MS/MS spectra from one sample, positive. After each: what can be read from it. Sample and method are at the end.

{"title": "F1", "precursor_mz": 237.1120, "charge_state": "1+", "peaks": [[107.0860, 798, "C8H11+"], [119.0859, 542, "C9H11+"], [121.1014, 507, "C9H13+"], [131.0856, 545, "C10H11+"], [149.0964, 807, "C10H13O+ (loss of C3H4O3)"], [177.0911, 999, "C11H13O2+ (loss of C2H4O2)"], [191.1067, 834, "C12H15O2+ (loss of CH2O2)"], [219.0647, 700], [219.1009, 616], [237.1122, 869, "C13H17O4+ precursor"]]}
Call: Ion formula C13H17O4+; adduct and structure open. Estimated probability 1.00. tR 3.3 min.

{"title": "F2", "precursor_mz": 384.1673, "charge_state": "1+", "peaks": [[89.0603, 385, "C4H9O2+"], [103.0395, 558, "C4H7O3+"], [115.0757, 699, "C6H11O2+"], [285.1131, 337, "C17H17O4+ (loss of CH9NO4)"], [289.1077, 289, "C16H17O5+ (loss of C2H9NO3)"], [303.1231, 466, "C17H19O5+ (loss of CH7NO3)"], [321.1341, 488, "C17H21O6+ (loss of CH5NO2)"], [331.1183, 454, "C18H19O6+ (loss of 2 H2O + NH3)"], [349.1290, 999, "C18H21O7+ (loss of H2O + NH3)"], [367.1402, 474, "C18H23O8+ (loss of NH3)"]]}
Call: Likely formula C18H22O8 ([M+NH4]+, ion C18H26NO8+). Estimated probability 0.95. tR 3.3 min.

{"title": "F3", "precursor_mz": 355.2331, "charge_state": "1+", "peaks": [[81.0706, 429, "C6H9+"], [87.0448, 280, "C4H7O2+"], [89.0604, 999, "C4H9O2+"], [99.0810, 805, "C6H11O+"], [107.0706, 78, "C4H11O3+"], [133.0862, 694, "C6H13O3+"], [143.1069, 573, "C8H15O2+"], [151.0968, 97, "C6H15O4+"], [187.1331, 156, "C10H19O3+"], [355.2343, 164, "C16H35O8+ precursor"]]}
Call: Likely formula C16H34O8 ([M+H]+, ion C16H35O8+). Estimated probability 0.97. tR 3.3 min.
Possible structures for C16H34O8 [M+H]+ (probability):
- CCC(CO)(COCCOCCO)COCCOCCOCCO (in silico) (0.15)
- not listed (0.85)

{"title": "F4", "precursor_mz": 416.2857, "charge_state": "1+", "peaks": [[81.0706, 191, "C6H9+"], [87.0448, 171, "C4H7O2+"], [89.0604, 999, "C4H9O2+"], [99.0810, 498, "C6H11O+"], [133.0862, 547, "C6H13O3+"], [143.1069, 246, "C8H15O2+"], [177.1125, 192, "C8H17O4+"], [187.1332, 134, "C10H19O3+"], [195.1231, 135, "C8H19O5+"], [399.2595, 538, "C18H39O9+ (loss of NH3)"]]}
Call: Likely formula C18H38O9 ([M+NH4]+, ion C18H42NO9+). Likely class: Organooxygen compounds. Estimated probability 0.99. tR 3.3 min.

{"title": "F5", "precursor_mz": 592.3538, "charge_state": "1+", "peaks": [[89.0603, 176, "C4H9O2+"], [99.0446, 999, "C5H7O2+"], [117.0550, 102, "C5H9O3+"], [133.0862, 128, "C6H13O3+"], [161.0809, 46, "C7H13O4+"]]}
Call: Likely formula C25H50O14 ([M+NH4]+, ion C25H54NO14+). Estimated probability 0.98. tR 3.3 min.
Possible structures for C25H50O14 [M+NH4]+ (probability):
- O=C(O)CCOCCOCCOCCOCCOCCOCCOCCOCCOCCOCCOCCO (0.09)
- COC(=O)COCCOCCOCCOCCOCCOCCOCCOCCOCCOCCOCCO (0.04)
- O=C(CCOCCOCCOCCOCCOCCOCCO)OCCOCCOCCOCCOCCO (in silico) (0.03)
- not listed (0.84)

{"title": "F6", "precursor_mz": 430.2631, "charge_state": "1+", "peaks": [[87.0448, 635, "C4H7O2+"], [89.0604, 999, "C4H9O2+"], [99.0447, 256, "C5H7O2+"], [103.0396, 334, "C4H7O3+"], [117.0551, 256, "C5H9O3+"], [127.0757, 811, "C7H11O2+"], [131.0342, 336, "C5H7O4+"], [133.0862, 833, "C6H13O3+"], [157.0862, 489, "C8H13O3+"], [395.2272, 476, "C18H35O9+ (loss of H2O + NH3)"]]}
Call: Likely formula C18H36O10 ([M+NH4]+, ion C18H40NO10+). Estimated probability 0.92. tR 3.3 min.

{"title": "F7", "precursor_mz": 247.0966, "charge_state": "1+", "peaks": [[93.0705, 165, "C7H9+"], [121.0652, 254, "C8H9O+"], [124.0873, 328], [131.0495, 108, "C9H7O+"], [149.0600, 438, "C9H9O2+ (loss of C5H6O2)"], [177.0549, 785, "C10H9O3+ (loss of C4H6O)"], [205.0499, 935, "C11H9O4+ (loss of C3H6)"], [217.0498, 138, "C12H9O4+ (loss of C2H6)"], [219.0654, 102, "C12H11O4+ (loss of C2H4)"], [247.0968, 999, "C14H15O4+ precursor"]]}
Call: Ion formula C14H15O4+; adduct and structure open. Estimated probability 0.99. tR 3.3 min.

{"title": "F8", "precursor_mz": 399.2594, "charge_state": "1+", "peaks": [[81.0706, 162, "C6H9+"], [87.0447, 184, "C4H7O2+"], [89.0604, 899, "C4H9O2+"], [99.0810, 404, "C6H11O+"], [133.0862, 999, "C6H13O3+"], [143.1070, 178, "C8H15O2+"], [151.0968, 103, "C6H15O4+"], [187.1331, 55, "C10H19O3+"], [231.1592, 66], [399.2602, 102, "C18H39O9+ precursor"]]}
Call: Likely formula C18H38O9 ([M+H]+, ion C18H39O9+). Estimated probability 0.99. tR 3.3 min.
Possible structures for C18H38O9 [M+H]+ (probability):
- CCC(CO)(COCCOCCOCCO)COCCOCCOCCO (in silico) (0.08)
- CCC(COCCOCCO)(COCCOCCO)COCCOCCO (0.05)
- not listed (0.87)

{"title": "F9", "precursor_mz": 474.2932, "charge_state": "1+", "peaks": [[87.0447, 180, "C4H7O2+"], [89.0604, 237, "C4H9O2+"], [103.0395, 530, "C4H7O3+"], [103.0758, 69, "C5H11O2+"], [117.0551, 999, "C5H9O3+"], [127.0757, 314, "C7H11O2+"], [133.0863, 215, "C6H13O3+"], [157.0864, 125, "C8H13O3+"], [161.0810, 106, "C7H13O4+"], [439.2536, 107, "C20H39O10+ (loss of H2O + NH3)"]]}
Call: Likely formula C20H40O11 ([M+NH4]+, ion C20H44NO11+). Estimated probability 0.97. tR 3.4 min.

{"title": "F10", "precursor_mz": 453.3444, "charge_state": "1+", "peaks": [[100.1128, 251, "C6H14N+"], [167.0704, 63, "C9H11O3+"], [182.1549, 67, "C11H20NO+"], [209.1651, 250, "C12H21N2O+"], [210.1492, 221, "C12H20NO2+"], [226.1917, 85, "C12H24N3O+"], [326.2809, 52, "C18H36N3O2+"], [336.2291, 88, "C18H30N3O3+"], [435.3339, 346, "C24H43N4O3+ (loss of H2O)"], [453.3443, 999, "C24H45N4O4+ precursor"]]}
Call: Ion formula C24H45N4O4+; adduct and structure open. Estimated probability 1.00. tR 3.4 min.

{"title": "F11", "precursor_mz": 289.2011, "charge_state": "1+", "peaks": [[93.0705, 667, "C7H9+"], [107.0861, 446, "C8H11+"], [133.1015, 407, "C10H13+"], [139.0756, 999, "C8H11O2+"], [151.1120, 208, "C10H15O+"], [153.0912, 632, "C9H13O2+"], [169.1226, 187, "C10H17O2+"], [179.1069, 704], [197.1176, 464], [235.1695, 212, "C15H23O2+ (loss of 3 H2O)"]]}
Call: Ion formula C15H29O5+; adduct and structure open. Estimated probability 0.94. tR 3.4 min.

{"title": "F12", "precursor_mz": 240.1497, "charge_state": "1+", "peaks": [[93.0579, 8], [106.0656, 55, "C7H8N+ (piece *Nc1ccccc1C)"], [108.0813, 208, "C7H10N+ (piece *Nc1ccccc1C)"], [116.0498, 16, "C8H6N+"], [133.0763, 209, "C8H9N2+ (piece *C(=N)Nc1ccccc1C)"], [134.0601, 9], [223.1231, 93, "C15H15N2+ (loss of NH3)"], [240.1497, 999, "C15H18N3+ precursor"]]}
Call: Putatively Ditolylguanidine (C15H17N3, [M+H]+): Cc1ccccc1NC(=N)Nc1ccccc1C. tR 3.4 min.

{"title": "F13", "precursor_mz": 443.2863, "charge_state": "1+", "peaks": [[81.0707, 230, "C6H9+"], [87.0448, 145, "C4H7O2+"], [89.0604, 999, "C4H9O2+"], [99.0446, 116, "C5H7O2+"], [99.0810, 401, "C6H11O+"], [133.0863, 890, "C6H13O3+"], [143.1069, 232, "C8H15O2+"], [151.0969, 145, "C6H15O4+"], [177.1128, 127, "C8H17O4+"], [443.2881, 136, "C20H43O10+ precursor"]]}
Call: Likely formula C20H42O10 ([M+H]+, ion C20H43O10+). Estimated probability 0.93. tR 3.4 min.
Possible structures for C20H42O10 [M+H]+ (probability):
- CCC(CO)(COCCOCCOCCO)COCCOCCOCCOCCO (in silico) (0.08)
- CCC(COCCOCCO)(COCCOCCO)COCCOCCOCCO (0.07)
- CCC(O)COCCOCCOCCOCCOCCOCCOCCOCCO (0.04)
- OCCOCCOCCOCCOCCCCC(O)COCCOCCOCCO (in silico) (0.03)
- not listed (0.78)

{"title": "F14", "precursor_mz": 339.1448, "charge_state": "1+", "peaks": [[83.0499, 495, "C5H7O+"], [173.0966, 557, "C12H13O+"], [187.1122, 439, "C13H15O+"], [215.1073, 561, "C14H15O2+"], [261.1128, 508, "C15H17O4+ (loss of C2H6O3)"], [275.1288, 797, "C16H19O4+ (loss of CH2O2 + H2O)"], [279.1245, 404, "C15H19O5+ (loss of C2H4O2)"], [303.1240, 590, "C17H19O5+ (loss of 2 H2O)"], [321.1345, 999, "C17H21O6+ (loss of H2O)"], [339.1433, 807, "C17H23O7+ precursor"]]}
Call: Likely formula C17H22O7 ([M+H]+, ion C17H23O7+). Estimated probability 0.94. tR 3.5 min.

{"title": "F15", "precursor_mz": 312.1447, "charge_state": "1+", "peaks": [[137.0600, 175, "C8H9O2+"], [139.0756, 999, "C8H11O2+"], [231.1019, 68, "C14H15O3+ (loss of CH7NO3)"], [249.1125, 121, "C14H17O4+ (loss of CH5NO2)"], [259.0969, 77, "C15H15O4+ (loss of 2 H2O + NH3)"], [277.1077, 130, "C15H17O5+ (loss of H2O + NH3)"], [277.1438, 71], [295.1179, 127, "C15H19O6+ (loss of NH3)"], [295.1543, 55], [312.1452, 41, "C15H22NO6+ precursor"]]}
Call: Ion formula C15H22NO6+; adduct and structure open. Estimated probability 1.00. tR 3.5 min.

{"title": "F16", "precursor_mz": 265.1072, "charge_state": "1+", "peaks": [[175.0392, 194, "C10H7O3+ (loss of C4H10O2)"], [176.0469, 77], [229.0862, 215, "C14H13O3+ (loss of 2 H2O)"], [247.0967, 999, "C14H15O4+ (loss of H2O)"], [265.1072, 471, "C14H17O5+ precursor"]]}
Call: Ion formula C14H17O5+; adduct and structure open. Estimated probability 1.00. tR 3.5 min.

{"title": "F17", "precursor_mz": 398.2380, "charge_state": "1+", "peaks": [[89.0603, 89, "C4H9O2+"], [99.0446, 999, "C5H7O2+"], [299.1285, 81], [303.1229, 72], [317.1390, 138], [335.1498, 83], [345.1340, 160], [363.1071, 85], [363.1446, 219], [381.1573, 112]]}
Call: Likely formula C17H32O9 ([M+NH4]+, ion C17H36NO9+). Estimated probability 0.95. tR 3.5 min.
Possible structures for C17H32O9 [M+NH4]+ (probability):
- C=CC(=O)OCCOCCOCCOCCOCCOCCOCCO (0.44)
- not listed (0.56)

{"title": "F18", "precursor_mz": 314.1598, "charge_state": "1+", "peaks": [[191.1068, 257, "C12H15O2+"], [205.1225, 262, "C13H17O2+"], [215.1071, 268, "C14H15O2+ (loss of CH9NO4)"], [219.1021, 296, "C13H15O3+ (loss of C2H9NO3)"], [233.1177, 484, "C14H17O3+ (loss of CH7NO3)"], [251.1284, 486, "C14H19O4+ (loss of CH5NO2)"], [261.1129, 481, "C15H17O4+ (loss of 2 H2O + NH3)"], [279.1237, 999, "C15H19O5+ (loss of H2O + NH3)"], [279.1594, 209], [297.1341, 782, "C15H21O6+ (loss of NH3)"]]}
Call: Likely formula C15H20O6 ([M+NH4]+, ion C15H24NO6+). Estimated probability 0.99. tR 3.6 min.

{"title": "F19", "precursor_mz": 592.3912, "charge_state": "1+", "peaks": [[81.0706, 126, "C6H9+"], [87.0447, 168, "C4H7O2+"], [89.0604, 999, "C4H9O2+"], [99.0810, 258, "C6H11O+"], [133.0862, 825, "C6H13O3+"], [143.1069, 179, "C8H15O2+"], [177.1124, 169, "C8H17O4+"], [187.1332, 81, "C10H19O3+"], [231.1592, 58, "C12H23O4+"], [575.3644, 137, "C26H55O13+ (loss of NH3)"]]}
Call: Likely formula C26H54O13 ([M+NH4]+, ion C26H58NO13+). Estimated probability 0.99. tR 3.6 min.

{"title": "F20", "precursor_mz": 263.0911, "charge_state": "1+", "peaks": [[175.0389, 41, "C10H7O3+ (loss of C4H8O2)"], [199.1121, 44], [203.0707, 50, "C12H11O3+ (loss of C2H4O2)"], [217.0863, 313, "C13H13O3+ (loss of CH2O2)"], [217.1194, 49], [245.0812, 999, "C14H13O4+ (loss of H2O)"], [245.1164, 42], [263.0918, 384, "C14H15O5+ precursor"]]}
Call: Ion formula C14H15O5+; adduct and structure open. Estimated probability 1.00. tR 3.6 min.

{"title": "F21", "precursor_mz": 323.1487, "charge_state": "1+", "peaks": [[203.1065, 261, "C13H15O2+"], [217.0858, 291, "C13H13O3+"], [231.1019, 302, "C14H15O3+ (loss of C3H8O3)"], [245.0811, 300, "C14H13O4+ (loss of C3H10O2)"], [245.1172, 346, "C15H17O3+ (loss of C2H6O3)"], [259.1328, 326, "C16H19O3+ (loss of CH2O2 + H2O)"], [263.1281, 260, "C15H19O4+ (loss of C2H4O2)"], [287.1286, 372, "C17H19O4+ (loss of 2 H2O)"], [305.1392, 566, "C17H21O5+ (loss of H2O)"], [323.1499, 999, "C17H23O6+ precursor"]]}
Call: Ion formula C17H23O6+; adduct and structure open. Estimated probability 0.98. tR 3.6 min.

{"title": "F22", "precursor_mz": 329.1957, "charge_state": "1+", "peaks": [[107.0862, 466, "C8H11+"], [135.0807, 460, "C9H11O+"], [165.0914, 510, "C10H13O2+"], [191.1072, 450], [203.1434, 926, "C14H19O+"], [221.1541, 471, "C14H21O2+"], [231.1386, 379, "C15H19O2+ (loss of C2H10O4)"], [249.1488, 999, "C15H21O3+ (loss of C2H8O3)"], [267.1603, 375, "C15H23O4+ (loss of C2H6O2)"], [275.1635, 396]]}
Call: Likely formula C17H28O6 ([M+H]+, ion C17H29O6+). Estimated probability 0.97. tR 3.6 min.

{"title": "F23", "precursor_mz": 416.1950, "charge_state": "1+", "peaks": [[87.0448, 328, "C4H7O2+"], [89.0604, 922, "C4H9O2+"], [133.0862, 999, "C6H13O3+"], [275.1290, 332, "C16H19O4+"], [317.1396, 309, "C18H21O5+ (loss of CH9NO4)"], [321.1348, 301, "C17H21O6+ (loss of C2H9NO3)"], [335.1508, 303, "C18H23O6+ (loss of CH7NO3)"], [349.1297, 288, "C18H21O7+ (loss of CH9NO2)"], [363.1456, 453, "C19H23O7+ (loss of 2 H2O + NH3)"], [381.1565, 599, "C19H25O8+ (loss of H2O + NH3)"]]}
Call: Likely formula C19H26O9 ([M+NH4]+, ion C19H30NO9+). Estimated probability 0.93. tR 3.7 min.

{"title": "F24", "precursor_mz": 267.1590, "charge_state": "1+", "peaks": [[107.0860, 265, "C8H11+"], [119.0859, 341, "C9H11+"], [135.0808, 294, "C9H11O+"], [147.0807, 256, "C10H11O+"], [161.0964, 284, "C11H13O+"], [165.0912, 276, "C10H13O2+"], [203.1434, 595, "C14H19O+ (loss of CH2O2 + H2O)"], [231.1383, 442, "C15H19O2+ (loss of 2 H2O)"], [249.1501, 531, "C15H21O3+ (loss of H2O)"], [267.1607, 999, "C15H23O4+ precursor"]]}
Call: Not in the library, but it fragments like Damsin (C=C1C(=O)OC2C1CCC(C)C1CCC(=O)C12C) offset by +18.0106 = +H2O. That gives C15H23O4+. The scaffold is a hypothesis. Possibly an in-source product of F22. tR 3.7 min.

{"title": "F25", "precursor_mz": 279.1223, "charge_state": "1+", "peaks": [[101.0603, 999, "C5H9O2+"], [117.0550, 396, "C5H9O3+"], [173.0963, 207, "C12H13O+"], [187.1120, 223, "C13H15O+ (loss of C2H4O4)"], [191.1066, 150, "C12H15O2+ (loss of C3H4O3)"], [215.1069, 238, "C14H15O2+ (loss of CH2O2 + H2O)"], [219.1020, 262, "C13H15O3+ (loss of C2H4O2)"], [233.1174, 359, "C14H17O3+ (loss of CH2O2)"], [261.1131, 407, "C15H17O4+ (loss of H2O)"], [279.1234, 593, "C15H19O5+ precursor"]]}
Call: Ion formula C15H19O5+; adduct and structure open. Estimated probability 1.00. tR 3.7 min.

{"title": "F26", "precursor_mz": 444.2799, "charge_state": "1+", "peaks": [[81.0706, 339, "C6H9+"], [87.0447, 237, "C4H7O2+"], [89.0604, 999, "C4H9O2+"], [99.0810, 564, "C6H11O+"], [117.0551, 932, "C5H9O3+"], [133.0862, 867, "C6H13O3+"], [143.1068, 335, "C8H15O2+"], [171.1017, 173, "C9H15O3+"], [187.1336, 259, "C10H19O3+"], [427.2550, 293, "C19H39O10+ (loss of NH3)"]]}
Call: Likely formula C19H38O10 ([M+NH4]+, ion C19H42NO10+). Estimated probability 0.96. tR 3.7 min.

{"title": "F27", "precursor_mz": 321.1338, "charge_state": "1+", "peaks": [[187.1125, 251, "C13H15O+"], [215.1070, 387, "C14H15O2+"], [229.1218, 234], [243.1019, 247, "C15H15O3+ (loss of C2H6O3)"], [257.1175, 237, "C16H17O3+ (loss of CH2O2 + H2O)"], [261.1124, 328, "C15H17O4+ (loss of C2H4O2)"], [275.1286, 280, "C16H19O4+ (loss of CH2O2)"], [303.1236, 428, "C17H19O5+ (loss of H2O)"], [303.1596, 315], [321.1336, 999, "C17H21O6+ precursor"]]}
Call: Ion formula C17H21O6+; adduct and structure open. Estimated probability 1.00. Co-elutes with F23, which gives this ion as a fragment: possibly formed in the source. tR 3.7 min.

{"title": "F28", "precursor_mz": 325.2008, "charge_state": "1+", "peaks": [[107.0860, 838, "C8H11+"], [149.0964, 926, "C10H13O+"], [159.1170, 704, "C12H15+"], [179.1068, 695, "C11H15O2+"], [187.1121, 501], [205.1226, 739, "C13H17O2+"], [217.1590, 999, "C15H21O+"], [233.1173, 488], [245.1541, 617, "C16H21O2+ (loss of C2H8O3)"], [289.1813, 521, "C18H25O3+ (loss of 2 H2O)"]]}
Call: Ion formula C18H29O5+; adduct and structure open. Estimated probability 1.00. tR 3.7 min.

{"title": "F29", "precursor_mz": 768.4971, "charge_state": "1+", "peaks": [[81.0708, 67, "C6H9+"], [87.0447, 218, "C4H7O2+"], [89.0604, 999, "C4H9O2+"], [99.0448, 74, "C5H7O2+"], [99.0810, 150, "C6H11O+"], [131.0707, 105, "C6H11O3+"], [133.0862, 770, "C6H13O3+"], [177.1125, 180, "C8H17O4+"], [187.1333, 50, "C10H19O3+"], [358.7050, 48]]}
Call: Likely formula C34H70O17 ([M+NH4]+, ion C34H74NO17+). Likely class: Organooxygen compounds. Estimated probability 0.91. tR 3.7 min.
Possible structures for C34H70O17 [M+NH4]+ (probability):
- CCC(CO)(COCCOCCOCCOCCOCCOCCOCCO)COCCOCCOCCOCCOCCOCCOCCO (in silico) (0.07)
- CCC(COCCOCCOCCOCCO)(COCCOCCOCCOCCOCCO)COCCOCCOCCOCCOCCO (in silico) (0.04)
- not listed (0.89)

{"title": "F30", "precursor_mz": 347.1500, "charge_state": "1+", "peaks": [[137.0600, 209, "C8H9O2+"], [213.1284, 211, "C15H17O+"], [283.1339, 273, "C18H19O3+ (loss of CH2O2 + H2O)"], [301.1080, 240, "C17H17O5+ (loss of C2H6O)"], [301.1444, 292, "C18H21O4+ (loss of CH2O2)"], [311.1279, 210, "C19H19O4+ (loss of 2 H2O)"], [329.1036, 293], [329.1391, 568, "C19H21O5+ (loss of H2O)"], [329.1763, 258], [347.1490, 999, "C19H23O6+ precursor"]]}
Call: Ion formula C19H23O6+; adduct and structure open. Estimated probability 1.00. tR 3.7 min.

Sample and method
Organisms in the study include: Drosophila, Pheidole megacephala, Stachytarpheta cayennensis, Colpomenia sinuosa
Instrument: Q Exactive
Preparation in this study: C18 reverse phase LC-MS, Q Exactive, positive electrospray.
Sample metadata: method: C18 reverse phase, positive mode, Q Exactive; latitude and longitude as deposited: 21.59 N, 157.96 W; extract: methanol (100%); material: seawater dissolved organic matter
Dataset: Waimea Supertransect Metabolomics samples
